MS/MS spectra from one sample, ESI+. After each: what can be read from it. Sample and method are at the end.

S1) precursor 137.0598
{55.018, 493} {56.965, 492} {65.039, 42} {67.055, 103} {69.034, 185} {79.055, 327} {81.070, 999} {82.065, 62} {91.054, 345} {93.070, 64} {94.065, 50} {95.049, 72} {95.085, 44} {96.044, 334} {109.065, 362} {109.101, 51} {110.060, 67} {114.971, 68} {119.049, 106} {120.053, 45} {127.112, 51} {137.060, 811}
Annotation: The ion is C8H9O2+. Confidence 0.99. Retention time: 62 s.
Peak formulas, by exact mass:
  137.060 = C8H9O2+ precursor
  119.049 = C8H7O+ loss of H2O
  109.065 = C7H9O+ loss of CO
  95.049 = C6H7O+ loss of C2H2O
  93.070 = C7H9+ loss of CO2
  91.054 = C7H7+ loss of CH2O2
  81.070 = C6H9+ loss of C2O2
  79.055 = C6H7+ loss of C2H2O2
  69.034 = C4H5O+ loss of C4H4O
  67.055 = C5H7+ loss of C3H2O2
  65.039 = C5H5+ loss of C3H4O2
  55.018 = C3H3O+ loss of C5H6O

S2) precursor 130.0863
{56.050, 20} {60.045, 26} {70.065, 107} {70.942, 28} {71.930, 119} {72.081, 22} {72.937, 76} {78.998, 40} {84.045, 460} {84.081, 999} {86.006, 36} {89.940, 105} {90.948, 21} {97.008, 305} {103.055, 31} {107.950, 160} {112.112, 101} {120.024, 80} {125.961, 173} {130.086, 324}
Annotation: The ion is C6H12NO2+. Confidence 1.00. Retention time: 64 s.
Peak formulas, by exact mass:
  130.086 = C6H12NO2+ precursor
  84.081 = C5H10N+ loss of CH2O2
  84.045 = C4H6NO+ loss of C2H6O
  70.065 = C4H8N+ loss of C2H4O2
Structure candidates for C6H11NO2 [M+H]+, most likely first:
  Pipecolic acid, O=C(O)C1CCCCN1 (28%)
  2-iminohexanoic acid, CCCCC(=N)C(=O)O (4%)
  2-imino-3-methylpentanoic acid, CCC(C)C(=N)C(=O)O (3%)
  not listed (65%)

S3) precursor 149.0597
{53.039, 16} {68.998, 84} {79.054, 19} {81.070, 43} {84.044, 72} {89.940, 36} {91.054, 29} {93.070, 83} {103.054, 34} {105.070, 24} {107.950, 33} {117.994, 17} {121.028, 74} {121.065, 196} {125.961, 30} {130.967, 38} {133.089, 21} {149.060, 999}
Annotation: The ion is C9H9O2+. Confidence 1.00. Retention time: 66 s.
Peak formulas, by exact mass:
  149.060 = C9H9O2+ precursor
  121.065 = C8H9O+ loss of CO
  121.028 = C7H5O2+ loss of C2H4
  105.070 = C8H9+ loss of CO2
  103.054 = C8H7+ loss of CH2O2
  93.070 = C7H9+ loss of C2O2
  91.054 = C7H7+ loss of C2H2O2
  79.054 = C6H7+ loss of C3H2O2
  68.998 = C3HO2+ loss of C6H8
  53.039 = C4H5+ loss of C5H4O2

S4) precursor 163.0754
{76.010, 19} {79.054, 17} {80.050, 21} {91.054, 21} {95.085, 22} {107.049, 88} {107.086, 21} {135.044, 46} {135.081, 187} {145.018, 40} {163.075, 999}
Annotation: The ion is C10H11O2+. Confidence 1.00. Retention time: 67 s.
Peak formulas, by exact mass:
  163.075 = C10H11O2+ precursor
  135.081 = C9H11O+ loss of CO
  135.044 = C8H7O2+ loss of C2H4
  107.086 = C8H11+ loss of C2O2
  107.049 = C7H7O+ loss of C3H4O
  91.054 = C7H7+ loss of C3H4O2
  79.054 = C6H7+ loss of C4H4O2

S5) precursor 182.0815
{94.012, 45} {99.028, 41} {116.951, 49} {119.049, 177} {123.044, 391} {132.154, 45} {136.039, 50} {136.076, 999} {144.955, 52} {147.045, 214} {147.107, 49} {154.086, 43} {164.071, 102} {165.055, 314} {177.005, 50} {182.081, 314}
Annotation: [M+H]+, C9H11NO3, NC(Cc1ccc(O)cc1)C(=O)O, Tyrosine [level 2]. Retention time: 68 s.
Peak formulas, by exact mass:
  182.081 = C9H12NO3+ precursor
  165.055 = C9H9O3+ loss of NH3
  147.045 = C9H7O2+ loss of H2O + NH3
  136.076 = C8H10NO+ loss of CH2O2
  123.044 = C7H7O2+ loss of C2H5NO
  119.049 = C8H7O+ loss of CH5NO2

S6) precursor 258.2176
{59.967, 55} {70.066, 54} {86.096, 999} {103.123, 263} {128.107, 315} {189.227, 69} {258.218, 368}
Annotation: Ion C13H28N3O2+, likely [M+H]+ of C13H27N3O2; structure open. Confidence 0.97. Retention time: 70 s.
Peak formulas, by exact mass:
  258.218 = C13H28N3O2+ precursor
  128.107 = C7H14NO+ loss of C6H14N2O
  103.123 = C5H15N2+ loss of C8H13NO2
  86.096 = C5H12N+ loss of C8H16N2O2
  70.066 = C4H8N+ loss of C9H20N2O2
Structure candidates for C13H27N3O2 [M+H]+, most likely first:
  CC(=O)NC(CC(C)C)C(=O)NCCCCCN (in silico) (10%)
  CCC(C)C(NC(C)=O)C(=O)NCCCCCN (in silico) (8%)
  not listed (82%)

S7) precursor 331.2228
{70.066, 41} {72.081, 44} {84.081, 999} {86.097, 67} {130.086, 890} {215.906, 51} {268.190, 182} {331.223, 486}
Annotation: Ion C16H31N2O5+, likely [M+H]+ of C16H30N2O5; structure open. Confidence 0.98. Retention time: 77 s.
Peak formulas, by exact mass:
  331.223 = C16H31N2O5+ precursor
  130.086 = C6H12NO2+
  86.097 = C5H12N+
  84.081 = C5H10N+
  72.081 = C4H10N+
  70.066 = C4H8N+
Structure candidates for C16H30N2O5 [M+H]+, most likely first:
  NC(CCCCNC(=O)CCCCCCCCC(=O)O)C(=O)O (in silico) (12%)
  NCCCCC(NC(=O)CCCCCCCCC(=O)O)C(=O)O (in silico) (7%)
  not listed (81%)

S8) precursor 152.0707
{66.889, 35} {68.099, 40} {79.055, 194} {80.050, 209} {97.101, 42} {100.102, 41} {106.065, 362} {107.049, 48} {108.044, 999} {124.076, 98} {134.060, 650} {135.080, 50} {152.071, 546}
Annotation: The ion is C8H10NO2+. Confidence 1.00. Retention time: 77 s.
Peak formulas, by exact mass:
  152.071 = C8H10NO2+ precursor
  134.060 = C8H8NO+ loss of H2O
  124.076 = C7H10NO+ loss of CO
  108.044 = C6H6NO+ loss of C2H4O
  107.049 = C7H7O+ loss of CH3NO
  106.065 = C7H8N+ loss of CH2O2
  80.050 = C5H6N+ loss of C3H4O2
  79.055 = C6H7+ loss of C2H3NO2

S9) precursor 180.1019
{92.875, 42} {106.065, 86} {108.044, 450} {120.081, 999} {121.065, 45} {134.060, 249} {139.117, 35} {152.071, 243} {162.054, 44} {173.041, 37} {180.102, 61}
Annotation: Ion C10H14NO2+, likely [M+H]+ of C10H13NO2; structure open. Confidence 0.97. Retention time: 80 s.
Peak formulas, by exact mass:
  180.102 = C10H14NO2+ precursor
  152.071 = C8H10NO2+ loss of C2H4
  134.060 = C8H8NO+ loss of C2H6O
  121.065 = C8H9O+ loss of C2H5NO
  120.081 = C8H10N+ loss of C2H4O2
  108.044 = C6H6NO+ loss of C4H8O
  106.065 = C7H8N+ loss of C3H6O2
Structure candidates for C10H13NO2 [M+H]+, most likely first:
  N-[4-(2-hydroxyethyl)phenyl]acetamide, CC(=O)Nc1ccc(CCO)cc1 (6%)
  Methyl l-phenylalaninate, COC(=O)C(N)Cc1ccccc1 (4%)
  not listed (90%)

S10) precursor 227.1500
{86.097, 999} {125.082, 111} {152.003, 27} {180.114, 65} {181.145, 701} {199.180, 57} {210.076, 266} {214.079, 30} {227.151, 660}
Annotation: Ion C10H19N4O2+, likely [M+H]+ of C10H18N4O2; structure open. Confidence 0.98. Retention time: 81 s.
Peak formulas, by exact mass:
  227.151 = C10H19N4O2+ precursor
  181.145 = C9H17N4+ loss of CH2O2
  180.114 = C9H14N3O+ loss of CH5NO
  125.082 = C5H9N4+ loss of C5H10O2
  86.097 = C5H12N+ loss of C5H7N3O2
Structure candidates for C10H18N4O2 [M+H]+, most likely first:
  CC(C)CC(NCc1cn(C)nn1)C(=O)O (32%)
  CC(C)CC(NCc1ncnn1C)C(=O)O (3%)
  not listed (65%)

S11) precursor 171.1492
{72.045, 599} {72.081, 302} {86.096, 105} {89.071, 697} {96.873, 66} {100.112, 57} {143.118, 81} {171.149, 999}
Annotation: Ion C9H19N2O+, likely [M+H]+ of C9H18N2O; structure open. Confidence 0.96. Retention time: 82 s.
Peak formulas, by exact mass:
  171.149 = C9H19N2O+ precursor
  143.118 = C7H15N2O+ loss of C2H4
  100.112 = C6H14N+ loss of C3H5NO
  89.071 = C3H9N2O+ loss of C6H10
  86.096 = C5H12N+ loss of C4H7NO
  72.081 = C4H10N+ loss of C5H9NO
  72.045 = C3H6NO+ loss of C6H13N
Structure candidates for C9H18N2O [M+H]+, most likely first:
  3-Cyclohexyl-1,1-dimethylurea, CN(C)C(=O)NC1CCCCC1 (17%)
  not listed (83%)

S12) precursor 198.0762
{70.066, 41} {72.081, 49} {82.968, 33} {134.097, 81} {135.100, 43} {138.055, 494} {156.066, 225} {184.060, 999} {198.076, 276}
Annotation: The ion is C9H12NO4+. Confidence 0.99. Retention time: 83 s.
Peak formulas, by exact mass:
  198.076 = C9H12NO4+ precursor
  184.060 = C8H10NO4+ loss of CH2
  156.066 = C7H10NO3+ loss of C2H2O
  138.055 = C7H8NO2+ loss of C2H4O2
  70.066 = C4H8N+ loss of C5H4O4

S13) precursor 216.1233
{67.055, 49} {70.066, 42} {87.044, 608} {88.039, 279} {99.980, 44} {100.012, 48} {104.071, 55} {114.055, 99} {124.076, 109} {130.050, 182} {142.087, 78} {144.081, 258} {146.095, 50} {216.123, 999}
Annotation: The ion is C10H18NO4+. Confidence 0.97. Retention time: 98 s.
Peak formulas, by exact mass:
  216.123 = C10H18NO4+ precursor
  144.081 = C10H10N+ loss of H8O4
  142.087 = C7H12NO2+ loss of C3H6O2
  130.050 = C5H8NO3+ loss of C5H10O
  124.076 = C7H10NO+ loss of C3H8O3
  114.055 = C5H8NO2+ loss of C5H10O2
  104.071 = C4H10NO2+ loss of C6H8O2
  88.039 = C3H6NO2+ loss of C7H12O2
  87.044 = C4H7O2+ loss of C6H11NO2
  70.066 = C4H8N+ loss of C6H10O4
  67.055 = C5H7+ loss of C5H11NO4

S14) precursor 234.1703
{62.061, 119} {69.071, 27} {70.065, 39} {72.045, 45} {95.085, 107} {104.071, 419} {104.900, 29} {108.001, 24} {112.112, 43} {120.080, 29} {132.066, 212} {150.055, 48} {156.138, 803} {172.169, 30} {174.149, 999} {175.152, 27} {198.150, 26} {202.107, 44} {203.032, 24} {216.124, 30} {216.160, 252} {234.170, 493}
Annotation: The ion is C11H24NO4+. Confidence 1.00. Retention time: 114 s.
Peak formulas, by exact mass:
  234.170 = C11H24NO4+ precursor
  216.160 = C11H22NO3+ loss of H2O
  174.149 = C9H20NO2+ loss of C2H4O2
  156.138 = C9H18NO+ loss of C2H6O3
  132.066 = C5H10NO3+ loss of C6H14O
  112.112 = C7H14N+ loss of C4H10O4
  104.071 = C4H10NO2+ loss of C7H14O2
  95.085 = C7H11+ loss of C4H13NO4
  72.045 = C3H6NO+ loss of C8H18O3
  62.061 = C2H8NO+ loss of C9H16O3

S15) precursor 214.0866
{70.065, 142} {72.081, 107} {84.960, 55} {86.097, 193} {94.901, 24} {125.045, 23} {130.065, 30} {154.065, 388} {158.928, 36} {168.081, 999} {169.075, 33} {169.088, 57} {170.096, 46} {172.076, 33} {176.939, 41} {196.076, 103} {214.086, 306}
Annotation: Ion C13H12NO2+, likely [M+H]+ of C13H11NO2; structure open. Confidence 0.73. Retention time: 114 s.
Peak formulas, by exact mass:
  214.086 = C13H12NO2+ precursor
  196.076 = C13H10NO+ loss of H2O
  170.096 = C12H12N+ loss of CO2
  168.081 = C12H10N+ loss of CH2O2
  154.065 = C11H8N+ loss of C2H4O2

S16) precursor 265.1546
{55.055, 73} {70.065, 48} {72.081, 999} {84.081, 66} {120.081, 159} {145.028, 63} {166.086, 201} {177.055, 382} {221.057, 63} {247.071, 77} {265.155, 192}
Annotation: Feruloylputrescine, COc1cc(C=CC(=O)NCCCCN)ccc1O; C14H20N2O3, [M+H]+. No standard was run. Confidence 0.91. Retention time: 115 s.
Peak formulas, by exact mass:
  265.155 = C14H21N2O3+ precursor
  177.055 = C10H9O3+ feruloyl acylium
  166.086 = C9H12NO2+ loss of C5H9NO
  145.028 = C9H5O2+ loss of C5H16N2O
  120.081 = C8H10N+ loss of C6H11NO3
  84.081 = C5H10N+ loss of C9H11NO3
  72.081 = C4H10N+ loss of C10H11NO3
  70.065 = C4H8N+ loss of C10H13NO3
  55.055 = C4H7+
Structure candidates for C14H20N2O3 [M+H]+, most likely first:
  Feruloylputrescine, COc1cc(C=CC(=O)NCCCCN)ccc1O (91%)
  not listed (9%)

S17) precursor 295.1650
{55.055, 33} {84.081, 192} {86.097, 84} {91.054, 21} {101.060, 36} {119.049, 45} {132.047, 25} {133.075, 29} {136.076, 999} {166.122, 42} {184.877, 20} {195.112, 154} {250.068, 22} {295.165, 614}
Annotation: The ion is C15H23N2O4+. Class: Carboxylic acids and derivatives. Confidence 1.00. Retention time: 117 s.
Peak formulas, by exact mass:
  295.165 = C15H23N2O4+ precursor
  195.112 = C10H15N2O2+ loss of C5H8O2
  166.122 = C10H16NO+ loss of C5H7NO3
  136.076 = C8H10NO+ loss of C7H13NO3
  119.049 = C8H7O+ loss of C7H16N2O3
  86.097 = C5H12N+
  84.081 = C5H10N+
Structure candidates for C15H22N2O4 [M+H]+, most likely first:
  2-(6-aminohexanoylamino)-3-(4-hydroxyphenyl)propanoic acid, NCCCCCC(=O)NC(Cc1ccc(O)cc1)C(=O)O (12%)
  not listed (88%)

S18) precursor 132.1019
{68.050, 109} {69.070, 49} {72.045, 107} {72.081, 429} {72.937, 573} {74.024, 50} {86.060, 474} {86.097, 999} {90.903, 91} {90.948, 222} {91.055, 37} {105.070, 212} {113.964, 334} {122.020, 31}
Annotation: Ion C6H14NO2+, likely [M+H]+ of C6H13NO2; structure open. Confidence 0.94. Retention time: 121 s.
Peak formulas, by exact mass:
  86.097 = C5H12N+ loss of CH2O2
  86.060 = C4H8NO+ loss of C2H6O
  74.024 = C2H4NO2+ loss of C4H10
  72.081 = C4H10N+ loss of C2H4O2
  72.045 = C3H6NO+ loss of C3H8O
  69.070 = C5H9+ loss of CH5NO2
  68.050 = C4H6N+ loss of C2H8O2
Structure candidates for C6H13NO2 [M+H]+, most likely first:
  Leucine, CC(C)CC(N)C(=O)O (16%)
  Isoleucine, CCC(C)C(N)C(=O)O (14%)
  not listed (70%)

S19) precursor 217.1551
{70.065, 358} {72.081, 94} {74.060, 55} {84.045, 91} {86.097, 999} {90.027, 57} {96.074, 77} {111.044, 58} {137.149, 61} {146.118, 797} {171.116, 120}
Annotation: Ion C10H21N2O3+, likely [M+H]+ of C10H20N2O3; structure open. Confidence 0.96. Retention time: 123 s.
Peak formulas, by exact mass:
  146.118 = C7H16NO2+ loss of C3H5NO
  111.044 = C6H7O2+ loss of C4H14N2O
  86.097 = C5H12N+ loss of C5H9NO3
  84.045 = C4H6NO+ loss of C6H15NO2
  74.060 = C3H8NO+ loss of C7H13NO2
  72.081 = C4H10N+ loss of C6H11NO3
  70.065 = C4H8N+ loss of C6H13NO3

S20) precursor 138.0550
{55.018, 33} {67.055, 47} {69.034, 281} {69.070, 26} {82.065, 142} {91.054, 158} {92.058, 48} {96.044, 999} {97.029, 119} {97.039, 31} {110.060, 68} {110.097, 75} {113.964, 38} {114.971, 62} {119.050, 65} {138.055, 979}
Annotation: The ion is C7H8NO2+. Confidence 1.00. Retention time: 125 s.
Peak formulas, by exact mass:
  138.055 = C7H8NO2+ precursor
  110.060 = C6H8NO+ loss of CO
  97.029 = C5H5O2+ loss of C2H3N
  96.044 = C5H6NO+ loss of C2H2O
  82.065 = C5H8N+ loss of C2O2
  69.034 = C4H5O+ loss of C3H3NO
  67.055 = C5H7+ loss of C2HNO2

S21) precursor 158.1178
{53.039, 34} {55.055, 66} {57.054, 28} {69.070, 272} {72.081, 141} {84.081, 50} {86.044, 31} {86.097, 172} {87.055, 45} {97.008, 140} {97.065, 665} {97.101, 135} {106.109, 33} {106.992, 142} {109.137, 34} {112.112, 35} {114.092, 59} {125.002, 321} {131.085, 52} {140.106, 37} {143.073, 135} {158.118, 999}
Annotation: The ion is C8H16NO2+. Confidence 1.00. Retention time: 125 s.
Peak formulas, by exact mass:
  158.118 = C8H16NO2+ precursor
  140.106 = C8H14NO+ loss of H2O
  114.092 = C6H12NO+ loss of C2H4O
  112.112 = C7H14N+ loss of CH2O2
  97.101 = C7H13+ loss of CH3NO2
  97.065 = C6H9O+ loss of C2H7NO
  86.097 = C5H12N+ loss of C3H4O2
  84.081 = C5H10N+ loss of C3H6O2
  72.081 = C4H10N+ loss of C4H6O2
  69.070 = C5H9+ loss of C3H7NO2
  55.055 = C4H7+ loss of C4H9NO2
  53.039 = C4H5+ loss of C4H11NO2

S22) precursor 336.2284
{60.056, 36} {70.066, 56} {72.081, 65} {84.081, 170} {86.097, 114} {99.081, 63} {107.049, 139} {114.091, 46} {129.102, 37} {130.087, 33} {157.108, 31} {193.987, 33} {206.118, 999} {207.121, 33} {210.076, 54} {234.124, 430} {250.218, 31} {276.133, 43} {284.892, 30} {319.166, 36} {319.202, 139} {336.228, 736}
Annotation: Ion C18H30N3O3+, likely [M+H]+ of C18H29N3O3; structure open. Confidence 0.91. Retention time: 126 s.
Peak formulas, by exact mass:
  336.228 = C18H30N3O3+ precursor
  319.202 = C18H27N2O3+ loss of NH3
  234.124 = C12H16N3O2+ loss of C6H14O
  206.118 = C12H16NO2+ loss of C6H14N2O
  114.091 = C6H12NO+
  107.049 = C7H7O+
  99.081 = C6H11O+
  86.097 = C5H12N+
  84.081 = C5H10N+
  72.081 = C4H10N+
  70.066 = C4H8N+
Structure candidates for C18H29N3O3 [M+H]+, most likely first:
  CC(=O)NCCCCNCCCNC(=O)CCc1ccc(O)cc1 (in silico) (20%)
  not listed (80%)

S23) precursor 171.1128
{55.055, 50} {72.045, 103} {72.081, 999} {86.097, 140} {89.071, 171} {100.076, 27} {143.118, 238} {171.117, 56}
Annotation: The ion is C8H15N2O2+. Confidence 1.00. Retention time: 129 s.
Peak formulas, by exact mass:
  143.118 = C7H15N2O+ loss of CO
  89.071 = C3H9N2O+ loss of C5H6O
  86.097 = C5H12N+ loss of C3H3NO2
  72.081 = C4H10N+ loss of C4H5NO2
  72.045 = C3H6NO+ loss of C5H9NO
  55.055 = C4H7+ loss of C4H8N2O2
Structure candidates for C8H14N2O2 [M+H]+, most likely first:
  2-methyl-5-propan-2-yl-2,5-dihydropyrazine-3,6-diol, CC1N=C(O)C(C(C)C)N=C1O (21%)
  3-(2-methylpropyl)piperazine-2,5-dione, CC(C)CC1NC(=O)CNC1=O (4%)
  not listed (75%)

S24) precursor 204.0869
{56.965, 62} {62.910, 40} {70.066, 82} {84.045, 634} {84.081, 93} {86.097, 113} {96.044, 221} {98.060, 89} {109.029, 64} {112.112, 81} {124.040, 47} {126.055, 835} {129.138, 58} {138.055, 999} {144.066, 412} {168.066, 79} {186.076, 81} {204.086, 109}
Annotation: C8H15NO6, seen as [M+H-H2O]+. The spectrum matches N-acetylglucosamine, CC(=O)NC1C(O)OC(CO)C(O)C1O (MSI level 2). The isomer N-Acetyl-D-Mannosamine (CC(=O)NC(C=O)C(O)C(O)C(O)CO) fits about as well. Retention time: 130 s.
Peak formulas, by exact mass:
  204.086 = C8H14NO5+ precursor
  186.076 = C8H12NO4+ loss of H2O
  168.066 = C8H10NO3+ loss of 2 H2O
  144.066 = C6H10NO3+ loss of C2H4O2
  138.055 = C7H8NO2+ loss of CH6O3
  126.055 = C6H8NO2+ loss of C2H6O3
  109.029 = C6H5O2+ loss of C2H9NO3
  98.060 = C5H8NO+ loss of C3H6O4
  96.044 = C5H6NO+ loss of C3H8O4
  84.045 = C4H6NO+ loss of C4H8O4

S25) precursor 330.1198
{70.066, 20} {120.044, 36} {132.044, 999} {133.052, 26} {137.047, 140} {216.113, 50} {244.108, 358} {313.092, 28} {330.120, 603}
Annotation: Ion C15H16N5O4+; neutral C15H15N5O4, RDBE 11; structure open. Retention time: 130 s.
Peak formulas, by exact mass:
  330.120 = C15H16N5O4+ precursor
  244.108 = C13H14N3O2+ loss of C2H2N2O2
  216.113 = C12H14N3O+ loss of C3H2N2O3
  137.047 = C7H7NO2+•
  132.044 = C8H6NO+ loss of C7H10N4O3

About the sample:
Organism or sample type: Mus musculus
MS platform: Q Exactive
Study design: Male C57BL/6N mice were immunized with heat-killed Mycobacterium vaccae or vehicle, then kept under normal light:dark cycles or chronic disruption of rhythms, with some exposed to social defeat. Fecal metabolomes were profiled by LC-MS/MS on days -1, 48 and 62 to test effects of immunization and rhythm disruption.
Sample: setting: normal light:dark cycle; strain: C57BL/6N; material: feces; treatment: heat-killed Mycobacterium vaccae immunization (vs vehicle); latitude and longitude as deposited: 40.10 N, 107.25 W; method: C18 reverse phase, positive mode, Q Exactive; time: day -1; social defeat: SD
Project: ONR Primary - Stool
Tags: GNPS, stool, sleep, metabolomics
Repository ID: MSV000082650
